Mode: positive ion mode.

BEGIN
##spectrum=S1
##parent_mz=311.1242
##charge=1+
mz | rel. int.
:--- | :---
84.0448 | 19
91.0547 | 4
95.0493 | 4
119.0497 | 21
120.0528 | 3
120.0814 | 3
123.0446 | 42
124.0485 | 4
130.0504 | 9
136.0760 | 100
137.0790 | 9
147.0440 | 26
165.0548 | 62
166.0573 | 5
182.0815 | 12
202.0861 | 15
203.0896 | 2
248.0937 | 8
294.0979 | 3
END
Putatively Glutamyltyrosine (C14H18N2O6, [M+H]+): O=C(O)C(Cc1ccc(O)cc1)N=C(O)CCC(N)C(=O)O. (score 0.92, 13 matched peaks). Retention 0.5 min.
Peaks: 84.0448 C4H6NO+; 91.0547 C7H7+ benzyl/tropylium; 95.0493 C6H7O+; 119.0497 C8H7O+; 123.0446 C7H7O2+; 130.0504 C5H8NO3+; 136.0760 C8H10NO+ tyrosine immonium; 147.0440 C9H7O2+; 165.0548 C9H9O3+; 182.0815 C9H12NO3+; 202.0861 C12H12NO2+; 294.0979 C14H16NO6+ (NH3 lost)

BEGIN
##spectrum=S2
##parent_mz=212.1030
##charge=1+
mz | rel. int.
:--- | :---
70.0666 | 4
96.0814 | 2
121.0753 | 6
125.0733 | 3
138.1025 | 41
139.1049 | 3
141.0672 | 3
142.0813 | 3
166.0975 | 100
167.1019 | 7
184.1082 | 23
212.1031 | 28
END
Likely formula C9H13N3O3 ([M+H]+, ion C9H14N3O3+). Likely class: Carboxylic acids and derivatives. Retention 0.4 min.
Peaks: 121.0753 C7H9N2+ (C2H5NO3 lost); 138.1025 C7H12N3+ (C2H2O3 lost); 166.0975 C8H12N3O+ (CH2O2 lost); 184.1082 C8H14N3O2+ (CO lost); 212.1031 C9H14N3O3+ precursor

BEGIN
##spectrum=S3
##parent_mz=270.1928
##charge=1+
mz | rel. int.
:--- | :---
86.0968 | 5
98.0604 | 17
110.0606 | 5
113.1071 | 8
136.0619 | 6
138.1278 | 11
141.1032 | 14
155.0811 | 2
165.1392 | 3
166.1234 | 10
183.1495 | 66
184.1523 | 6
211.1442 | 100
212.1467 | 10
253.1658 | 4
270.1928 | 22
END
Likely formula C12H23N5O2 ([M+H]+, ion C12H24N5O2+). Retention 0.8 min.
Peaks: 86.0968 C5H12N+; 98.0604 C5H8NO+; 110.0606 C6H8NO+; 113.1071 C6H13N2+; 136.0619 C5H6N5+; 138.1278 C9H16N+; 141.1032 C7H13N2O+; 166.1234 C10H16NO+; 183.1495 C10H19N2O+ (C2H5N3O lost); 211.1442 C11H19N2O2+ (CH5N3 lost); 270.1928 C12H24N5O2+ precursor
Structure candidates for C12H23N5O2 [M+H]+, most likely first: cyclo(L-Leu-Arg), CC(C)CC1NC(=O)C(CCCNC(=N)N)NC1=O: 0.44; CCC(C)C1NC(=O)C(CCCNC(=N)N)NC1=O (in silico): 0.07; something else: 0.49

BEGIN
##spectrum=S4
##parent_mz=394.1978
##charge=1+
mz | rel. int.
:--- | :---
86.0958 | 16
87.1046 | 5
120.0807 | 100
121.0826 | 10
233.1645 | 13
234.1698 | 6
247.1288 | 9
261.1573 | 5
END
Likely formula C19H27N3O6 ([M+H]+, ion C19H28N3O6+). Retention 3.1 min.
Peaks: 86.0958 C5H12N+; 120.0807 C8H10N+; 233.1645 C14H21N2O+; 247.1288 C10H19N2O5+
Structure candidates for C19H27N3O6 [M+H]+, most likely first: Ile-Phe-Asp, CCC(C)C(N)C(=O)NC(Cc1ccccc1)C(=O)NC(CC(=O)O)C(=O)O: 0.51; Leu-Phe-Asp, CC(C)CC(N)C(=O)NC(Cc1ccccc1)C(=O)NC(CC(=O)O)C(=O)O: 0.09; something else: 0.40

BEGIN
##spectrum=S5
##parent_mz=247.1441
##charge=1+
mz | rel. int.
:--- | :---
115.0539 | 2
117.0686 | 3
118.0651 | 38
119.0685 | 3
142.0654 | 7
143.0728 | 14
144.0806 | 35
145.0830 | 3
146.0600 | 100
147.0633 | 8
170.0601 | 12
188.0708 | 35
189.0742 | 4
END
Ion formula C14H19N2O2+; adduct and structure open. Retention 1.4 min.
Peaks: 118.0651 C8H8N+; 142.0654 C10H8N+; 143.0728 C10H9N+•; 144.0806 C10H10N+; 146.0600 C9H8NO+; 170.0601 C11H8NO+ (C3H11NO lost); 188.0708 C11H10NO2+ (C3H9N lost)

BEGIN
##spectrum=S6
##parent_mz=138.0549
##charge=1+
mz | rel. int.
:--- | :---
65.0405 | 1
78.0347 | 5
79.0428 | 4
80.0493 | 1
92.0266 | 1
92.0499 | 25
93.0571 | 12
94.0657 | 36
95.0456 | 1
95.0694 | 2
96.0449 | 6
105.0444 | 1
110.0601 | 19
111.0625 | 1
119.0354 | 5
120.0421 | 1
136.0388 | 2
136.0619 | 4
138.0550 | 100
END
Ion formula C7H8NO2+; adduct and structure open. Retention 0.3 min.
Peaks: 78.0347 C5H4N+ (C2H4O2 lost); 79.0428 C5H5N+•; 92.0499 C6H6N+ (CH2O2 lost); 93.0571 C6H7N+•; 94.0657 C6H8N+ (CO2 lost); 96.0449 C5H6NO+ (C2H2O lost); 110.0601 C6H8NO+ (CO lost); 138.0550 C7H8NO2+ precursor

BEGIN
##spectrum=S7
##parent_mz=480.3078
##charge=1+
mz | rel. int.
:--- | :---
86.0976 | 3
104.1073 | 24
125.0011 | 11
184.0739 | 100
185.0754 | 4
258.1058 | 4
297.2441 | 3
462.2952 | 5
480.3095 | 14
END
Lipid: LPC 15:1 (C23H46NO7P, [M+H]+). Retention 6.4 min.
Peaks: 104.1073 C5H14NO+; 184.0739 C5H15NO4P+; 480.3095 C23H47NO7P+ precursor

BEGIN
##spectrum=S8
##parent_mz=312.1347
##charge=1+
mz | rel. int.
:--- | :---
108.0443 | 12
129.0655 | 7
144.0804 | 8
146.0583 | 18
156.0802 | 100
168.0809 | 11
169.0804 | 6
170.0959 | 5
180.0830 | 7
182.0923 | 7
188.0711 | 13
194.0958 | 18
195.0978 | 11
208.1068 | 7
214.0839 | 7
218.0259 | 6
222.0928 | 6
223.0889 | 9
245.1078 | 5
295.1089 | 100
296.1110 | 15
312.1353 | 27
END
Ion formula C17H18N3O3+; adduct and structure open. Retention 4.5 min.
Peaks: 108.0443 C6H6NO+; 129.0655 C5H9N2O2+; 144.0804 C10H10N+; 156.0802 C11H10N+; 168.0809 C12H10N+; 170.0959 C12H12N+; 182.0923 C8H12N3O2+; 188.0711 C11H10NO2+; 194.0958 C14H12N+; 295.1089 C17H15N2O3+ (NH3 lost); 312.1353 C17H18N3O3+ precursor

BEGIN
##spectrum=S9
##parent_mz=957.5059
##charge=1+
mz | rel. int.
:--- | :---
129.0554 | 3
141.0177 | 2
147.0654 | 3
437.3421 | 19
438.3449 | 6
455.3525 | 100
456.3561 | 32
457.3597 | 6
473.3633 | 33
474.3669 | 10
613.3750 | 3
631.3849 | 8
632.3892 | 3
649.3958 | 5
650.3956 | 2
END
Likely formula C48H76O19 ([M+H]+, ion C48H77O19+). Retention 5.1 min.
Peaks: 437.3421 C30H45O2+; 455.3525 C30H47O3+; 473.3633 C30H49O4+; 631.3849 C36H55O9+; 649.3958 C36H57O10+

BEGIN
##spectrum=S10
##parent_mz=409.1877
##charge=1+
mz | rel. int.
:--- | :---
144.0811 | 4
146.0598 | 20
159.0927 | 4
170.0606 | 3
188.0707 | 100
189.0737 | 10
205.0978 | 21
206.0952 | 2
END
Ion formula C22H25N4O4+; adduct and structure open. Retention 0.9 min.
Peaks: 146.0598 C9H8NO+; 188.0707 C11H10NO2+; 205.0978 C11H13N2O2+
Structure candidates for C11H12N2O2 [2M+H]+, most likely first: Tryptophan, NC(Cc1c[nH]c2ccccc12)C(=O)O: 0.30; something else: 0.70

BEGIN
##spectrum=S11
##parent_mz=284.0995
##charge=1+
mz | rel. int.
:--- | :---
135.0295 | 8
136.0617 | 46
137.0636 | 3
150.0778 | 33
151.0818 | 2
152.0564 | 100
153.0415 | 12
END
Likely formula C10H13N5O5 ([M+H]+, ion C10H14N5O5+). Retention 0.4 min.
Peaks: 136.0617 C5H6N5+; 150.0778 C6H8N5+; 152.0564 C5H6N5O+; 153.0415 C5H5N4O2+
Structure candidates for C10H13N5O5 [M+H]+, most likely first: Guanosine, Nc1nc2c(ncn2C2OC(CO)C(O)C2O)c(=O)[nH]1: 0.40; something else: 0.60

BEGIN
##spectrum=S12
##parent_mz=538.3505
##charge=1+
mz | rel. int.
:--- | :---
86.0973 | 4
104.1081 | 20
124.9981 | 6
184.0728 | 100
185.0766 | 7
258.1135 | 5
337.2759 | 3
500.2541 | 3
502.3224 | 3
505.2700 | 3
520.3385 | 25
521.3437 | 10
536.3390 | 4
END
Likely formula C26H52NO8P ([M+H]+, ion C26H53NO8P+). Retention 6.0 min.
Peaks: 86.0973 C5H12N+; 104.1081 C5H14NO+; 184.0728 C5H15NO4P+; 258.1135 C15H16NO3+

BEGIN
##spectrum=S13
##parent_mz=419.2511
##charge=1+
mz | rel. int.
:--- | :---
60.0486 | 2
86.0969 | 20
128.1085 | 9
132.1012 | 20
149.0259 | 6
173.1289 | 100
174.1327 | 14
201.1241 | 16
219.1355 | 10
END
Likely formula C18H34N4O7 ([M+H]+, ion C18H35N4O7+). Retention 3.6 min.
Peaks: 86.0969 C5H12N+; 173.1289 C8H17N2O2+; 201.1241 C9H17N2O3+
Structure candidates for C18H34N4O7 [M+H]+, most likely first: CC(C)CC(NC(=O)C(CO)NC(=O)C(CC(C)C)NC(=O)C(N)CO)C(=O)O (in silico): 0.04; CCC(C)C(NC(=O)C(N)CO)C(=O)NC(CO)C(=O)NC(CC(C)C)C(=O)O (in silico): 0.03; CCC(C)C(NC(=O)C(CO)NC(=O)C(NC(=O)C(N)CO)C(C)CC)C(=O)O (in silico): 0.03; something else: 0.90

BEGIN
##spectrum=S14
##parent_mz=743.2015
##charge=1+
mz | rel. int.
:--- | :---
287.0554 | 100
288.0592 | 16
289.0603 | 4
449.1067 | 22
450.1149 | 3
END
Cyanidin-3-O-sambubioside-5-O-glucoside, C32H39O20, [M]+, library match (level 2). SMILES OCC1OC(Oc2cc(O)cc3[o+]c(-c4ccc(O)c(O)c4)c(OC4OC(CO)C(O)C(O)C4OC4OCC(O)C(O)C4O)cc23)C(O)C(O)C1O A positional isomer or stereoisomer could give the same spectrum. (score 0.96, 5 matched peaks). Retention 3.2 min.
Peaks: 287.0554 C15H11O6+

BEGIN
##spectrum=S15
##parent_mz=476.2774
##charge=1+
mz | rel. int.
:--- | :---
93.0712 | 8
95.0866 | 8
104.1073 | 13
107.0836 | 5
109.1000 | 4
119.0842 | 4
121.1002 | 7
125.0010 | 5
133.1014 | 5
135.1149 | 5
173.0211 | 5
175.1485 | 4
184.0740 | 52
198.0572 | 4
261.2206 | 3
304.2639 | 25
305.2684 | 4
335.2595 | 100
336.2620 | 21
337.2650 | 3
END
Ion formula C23H43NO7P+; adduct and structure open. Retention 6.5 min.
Peaks: 95.0866 C7H11+; 104.1073 C5H14NO+; 133.1014 C10H13+; 173.0211 C3H10O6P+; 175.1485 C13H19+; 184.0740 C5H15NO4P+; 304.2639 C20H34NO+; 335.2595 C21H35O3+

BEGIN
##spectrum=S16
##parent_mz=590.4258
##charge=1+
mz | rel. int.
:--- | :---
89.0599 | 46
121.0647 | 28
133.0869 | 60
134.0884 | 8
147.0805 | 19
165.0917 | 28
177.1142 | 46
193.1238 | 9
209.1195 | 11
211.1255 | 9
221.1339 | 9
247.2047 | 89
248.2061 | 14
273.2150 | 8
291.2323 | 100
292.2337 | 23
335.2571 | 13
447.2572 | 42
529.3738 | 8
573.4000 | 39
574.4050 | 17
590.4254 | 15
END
Ion formula C31H60NO9+; adduct and structure open. Retention 7.6 min.
Peaks: 121.0647 C8H9O+; 147.0805 C10H11O+; 165.0917 C10H13O2+; 209.1195 C15H15N+•; 291.2323 C19H31O2+; 529.3738 C29H53O8+ (C2H7NO lost); 573.4000 C31H57O9+ (NH3 lost); 590.4254 C31H60NO9+ precursor

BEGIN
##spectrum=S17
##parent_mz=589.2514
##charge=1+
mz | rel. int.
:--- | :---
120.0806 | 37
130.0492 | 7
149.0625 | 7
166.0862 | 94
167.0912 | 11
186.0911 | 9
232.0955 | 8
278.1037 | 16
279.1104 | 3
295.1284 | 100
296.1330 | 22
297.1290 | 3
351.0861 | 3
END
Ion formula C28H37N4O10+; adduct and structure open. Likely class: Carboxylic acids and derivatives. Retention 1.5 min.
Peaks: 120.0806 C8H10N+; 130.0492 C5H8NO3+; 166.0862 C9H12NO2+; 186.0911 C12H12NO+; 278.1037 C14H16NO5+; 295.1284 C14H19N2O5+

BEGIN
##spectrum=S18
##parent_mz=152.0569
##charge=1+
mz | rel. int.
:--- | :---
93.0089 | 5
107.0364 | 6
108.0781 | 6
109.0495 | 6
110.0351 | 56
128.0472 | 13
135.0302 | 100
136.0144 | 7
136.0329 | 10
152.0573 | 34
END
Ion formula C5H6N5O+; adduct and structure open. Retention 0.4 min.
Peaks: 93.0089 C4HN2O+ (CH5N3 lost); 107.0364 C4H3N4+ (CH3NO lost); 110.0351 C4H4N3O+ (CH2N2 lost); 135.0302 C5H3N4O+ (NH3 lost); 152.0573 C5H6N5O+ precursor

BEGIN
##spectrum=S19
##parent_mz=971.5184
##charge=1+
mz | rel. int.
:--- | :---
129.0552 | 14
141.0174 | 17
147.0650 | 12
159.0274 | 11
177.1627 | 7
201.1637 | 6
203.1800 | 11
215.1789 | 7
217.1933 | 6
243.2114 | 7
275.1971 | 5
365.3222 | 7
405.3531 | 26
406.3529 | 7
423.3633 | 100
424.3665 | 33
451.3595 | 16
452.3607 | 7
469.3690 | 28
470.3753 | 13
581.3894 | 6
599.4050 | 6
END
Likely formula C49H78O19 ([M+H]+, ion C49H79O19+). Retention 6.4 min.
Peaks: 129.0552 C6H9O3+; 147.0650 C6H11O4+; 201.1637 C15H21+; 203.1800 C15H23+; 215.1789 C16H23+; 243.2114 C18H27+; 365.3222 C27H41+; 405.3531 C30H45+; 423.3633 C30H47O+; 451.3595 C31H47O2+; 469.3690 C31H49O3+; 581.3894 C29H57O11+

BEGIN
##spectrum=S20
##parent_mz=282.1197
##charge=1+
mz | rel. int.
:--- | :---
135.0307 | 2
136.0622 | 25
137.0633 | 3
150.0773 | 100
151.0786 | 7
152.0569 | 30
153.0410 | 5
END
Ion formula C11H16N5O4+; adduct and structure open. Retention 0.5 min.
Peaks: 136.0622 C5H6N5+; 150.0773 C6H8N5+; 152.0569 C5H6N5O+; 153.0410 C5H5N4O2+

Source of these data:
Source given for the study: food metagenome
Instrument: maXis
Material: food
Extract: ethanol-water
Method: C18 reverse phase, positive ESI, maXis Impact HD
Study: GFOP - Food - Plate1-26;28
